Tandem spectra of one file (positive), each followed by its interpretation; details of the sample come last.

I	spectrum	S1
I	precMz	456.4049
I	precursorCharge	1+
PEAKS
    55.0543;8% C4H7+
    57.0699;21% C4H9+
    60.0808;8% C3H10N+
    67.0542;6% C5H7+
    69.0698;26% C5H9+
    71.0855;18% C5H11+
    81.0698;14% C6H9+
    83.0854;20% C6H11+
    85.0283;88% C4H5O2+
    85.0647;5% C5H9O+
    85.1011;8% C6H13+
    95.0854;25% C7H11+
    97.0646;6% C6H9O+
    97.1010;15% C7H13+
    107.0852;4% C8H11+
    109.0647;4% C7H9O+
    109.1010;34% C8H13+
    111.1165;12% C8H15+
    113.0595;46% C6H9O2+
    123.0438;12% C7H7O2+
    123.0800;6%
    123.1167;20%
    125.1324;5% C9H17+
    131.0698;5% C6H11O3+
    137.1322;9% C10H17+
    141.0546;7% C7H9O3+
    151.1478;10% C11H19+
    165.0543;6%
    183.0648;28%
    199.0968;4% C10H15O4+
    300.9931;5%
    397.3293;4% C24H45O4+ (C3H9N lost)
    421.3654;6% C27H49O3+ (H2O + NH3 lost)
    439.3041;7%
    439.3780;6% C27H51O4+ (NH3 lost)
    456.4029;100% C27H54NO4+ precursor
CAR 20:0, C27H53NO4, [M+H]+; acylcarnitine by its class-specific fragments. Branching and the place of the chain on the backbone are not determined. Retention time: 6.6 min. Energy setting: 32.

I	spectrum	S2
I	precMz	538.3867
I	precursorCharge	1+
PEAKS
    55.0544;2%
    57.0700;4% C4H9+
    60.0809;10% C3H10N+
    67.0541;1%
    69.0698;4% C5H9+
    71.0729;2%
    71.0853;2%
    81.0696;3%
    83.0854;2%
    85.0648;1%
    86.0963;25% C5H12N+
    95.0854;5% C7H11+
    97.0643;2%
    97.1011;2%
    104.1068;78% C5H14NO+
    107.0851;2%
    109.0644;1%
    109.1009;6% C8H13+
    111.1166;1%
    121.1010;2%
    123.0800;2%
    123.1167;3%
    124.9996;13% C2H6O4P+
    125.0960;1%
    137.1323;1%
    151.1477;2%
    184.0729;92% C5H15NO4P+
    213.2485;2%
    213.2734;2%
    355.3206;2%
    397.2971;2%
    502.4352;1%
    503.4424;3%
    520.3749;8% C27H55NO6P+ (H2O lost)
    521.4611;5%
    538.3857;100% C27H57NO7P+ precursor
lysophosphatidylcholine; LPC 19:0; C27H56NO7P; [M+H]+. Retention time: 6.7 min. Energy setting: 32.

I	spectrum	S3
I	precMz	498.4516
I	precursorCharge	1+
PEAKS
    55.0544;10% C4H7+
    57.0700;18% C4H9+
    67.0543;12% C5H7+
    69.0698;36% C5H9+
    71.0854;14% C5H11+
    81.0698;22% C6H9+
    83.0854;30% C6H11+
    85.0645;6% C5H9O+
    85.1010;6% C6H13+
    95.0854;43% C7H11+
    97.1012;24% C7H13+
    107.0855;5% C8H11+
    109.1011;95% C8H13+
    111.1167;20% C8H15+
    121.1012;8%
    123.1165;43%
    125.1323;10% C9H17+
    127.1115;5% C8H15O+
    137.1322;19% C10H17+
    149.1317;6% C11H17+
    151.1479;46% C11H19+
    153.0908;4% C9H13O2+
    165.1638;9% C12H21+
    171.1013;6% C9H15O3+
    177.1632;4% C13H21+
    179.1785;5% C13H23+
    191.1782;4% C14H23+
    193.1947;8% C14H25+
    393.4084;7% C27H53O+
    417.4084;15% C29H53O+ (CH7NO3 lost)
    435.4188;20% C29H55O2+ (CH5NO2 lost)
    445.4054;15% C30H53O2+ (2 H2O + NH3 lost)
    463.4139;56% C30H55O3+ (H2O + NH3 lost)
    464.4181;4%
    481.4243;100% C30H57O4+ (NH3 lost)
    482.4286;10%
Composition C30H60NO4+; not identified further. Retention time: 6.7 min. Energy setting: 32.

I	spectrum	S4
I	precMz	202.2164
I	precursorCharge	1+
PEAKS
    57.0700;1%
    72.0807;1%
    86.0962;3%
    100.1119;7% C6H14N+
    128.1430;1%
    129.1385;1%
    142.1588;78% C9H20N+ (C3H8O lost)
    146.1537;3%
    167.1065;1%
    184.2054;4% C12H26N+ (H2O lost)
    202.2160;100% C12H28NO+ precursor
Likely formula C12H27NO ([M+H]+, ion C12H28NO+). Class: Organonitrogen compounds. Retention time: 6.7 min. Energy setting: 32.
Ranked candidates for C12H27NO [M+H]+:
4-(dibutylamino)butan-2-ol, CCCCN(CCCC)CCC(C)O (in silico), p=0.16
not listed, p=0.84

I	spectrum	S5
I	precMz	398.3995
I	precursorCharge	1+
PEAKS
    55.0543;7% C4H7+
    57.0700;9% C4H9+
    67.0543;3%
    69.0698;33% C5H9+
    71.0854;7% C5H11+
    81.0698;11% C6H9+
    83.0854;18% C6H11+
    85.0646;2%
    85.1010;3%
    95.0490;5% C6H7O+
    95.0854;19% C7H11+
    97.0649;2%
    97.1011;16% C7H13+
    99.0436;2%
    107.0854;3%
    109.1010;21% C8H13+
    111.0803;2%
    111.1166;13% C8H15+
    113.0961;2%
    121.1008;4%
    123.0804;3%
    123.1165;14%
    125.1325;4% C9H17+
    135.1162;5% C10H15+
    137.1320;14% C10H17+
    149.1320;3%
    151.1480;7% C11H19+
    163.1483;3%
    165.1639;3%
    177.1641;4% C13H21+
    179.1794;2%
    191.1790;2%
    300.9909;2%
    363.3252;5%
    381.3732;100% C25H49O2+ (NH3 lost)
    382.3761;3%
Likely formula C25H48O2 ([M+NH4]+, ion C25H52NO2+). Retention time: 6.7 min. Energy setting: 32.

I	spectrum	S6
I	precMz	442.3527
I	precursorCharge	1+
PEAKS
    55.0543;4%
    57.0700;20% C4H9+
    59.0491;4%
    67.0543;6% C5H7+
    69.0697;10% C5H9+
    71.0855;14% C5H11+
    79.0539;4% C6H7+
    81.0698;24% C6H9+
    83.0490;13% C5H7O+
    83.0855;9% C6H11+
    85.1009;9% C6H13+
    87.0439;22% C4H7O2+
    95.0490;4%
    95.0854;20% C7H11+
    97.0644;5% C6H9O+
    97.1008;4%
    99.0440;6% C5H7O2+
    107.0850;4% C8H11+
    109.0646;35% C7H9O+
    109.1010;13% C8H13+
    111.0441;5% C6H7O2+
    111.1167;3%
    123.0802;10%
    123.1164;8%
    127.0750;4%
    135.0799;6% C9H11O+
    137.1318;3%
    151.0751;100% C9H11O2+
    169.0856;18% C9H13O3+
    203.0728;15%
    204.0764;11%
    214.1918;4%
    239.2362;12% C16H31O+
    325.2731;21% C20H37O3+
    407.3123;4% C25H43O4+ (H2O + NH3 lost)
    425.3231;13% C25H45O5+ (NH3 lost)
Composition C25H48NO5+; not identified further. Retention time: 6.7 min. Energy setting: 32.

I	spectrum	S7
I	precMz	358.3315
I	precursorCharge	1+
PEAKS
    55.0543;6% C4H7+
    57.0700;17% C4H9+
    67.0541;9% C5H7+
    69.0698;20% C5H9+
    71.0854;24% C5H11+
    74.0599;7%
    81.0699;21% C6H9+
    83.0855;16% C6H11+
    85.1009;9% C6H13+
    88.0757;13%
    93.0697;8% C7H9+
    95.0853;27% C7H11+
    97.0648;13% C6H9O+
    97.1012;12% C7H13+
    107.0852;6% C8H11+
    109.0645;7% C7H9O+
    109.1012;16% C8H13+
    111.0437;6% C6H7O2+
    111.0802;9% C7H11O+
    111.1163;6% C8H15+
    113.0592;7% C6H9O2+
    121.1009;9%
    123.0802;10%
    123.1166;10%
    137.0958;6% C9H13O+
    155.1423;12% C10H19O+
    169.0859;6%
    245.2260;11% C18H29+
    263.2361;13% C18H31O+ (C3H13NO2 lost)
    281.2470;17% C18H33O2+ (C3H11NO lost)
    298.3098;6% C19H40NO+ (C2H4O2 lost)
    299.2578;100% C18H35O3+ (C3H9N lost)
    323.1853;7%
    341.1954;9%
    341.3044;56% C21H41O3+ (NH3 lost)
    358.3300;43% C21H44NO3+ precursor
Composition C21H44NO3+; not identified further. Retention time: 6.7 min. Energy setting: 32.

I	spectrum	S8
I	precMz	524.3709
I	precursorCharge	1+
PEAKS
    55.0544;2%
    57.0699;3%
    60.0808;8% C3H10N+
    67.0542;2%
    69.0698;5% C5H9+
    71.0728;2%
    71.0855;2%
    81.0698;3%
    83.0854;3%
    85.1011;1%
    86.0963;26% C5H12N+
    95.0854;5% C7H11+
    97.0647;2%
    97.1014;3%
    104.1068;76% C5H14NO+
    107.0854;1%
    109.0648;1%
    109.1010;5% C8H13+
    111.1165;2%
    121.1011;2%
    123.0802;2%
    123.1166;3%
    124.9995;12% C2H6O4P+
    137.1322;2%
    151.1483;2%
    184.0729;92% C5H15NO4P+
    258.1095;1%
    300.9727;1%
    339.2886;1%
    341.3053;2%
    455.3819;2%
    489.3565;2%
    489.4248;2%
    506.3587;10% C26H53NO6P+ (H2O lost)
    507.4394;3%
    524.3698;100% C26H55NO7P+ precursor
Level 3: LPC 18:0 | C26H54NO7P | [M+H]+. Retention time: 6.7 min. Energy setting: 32.

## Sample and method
Source: Mus musculus
Instrument: Thermo Q Exactive HF hybrid Orbitrap
Material: liver
Medium: standard chow diet
Study: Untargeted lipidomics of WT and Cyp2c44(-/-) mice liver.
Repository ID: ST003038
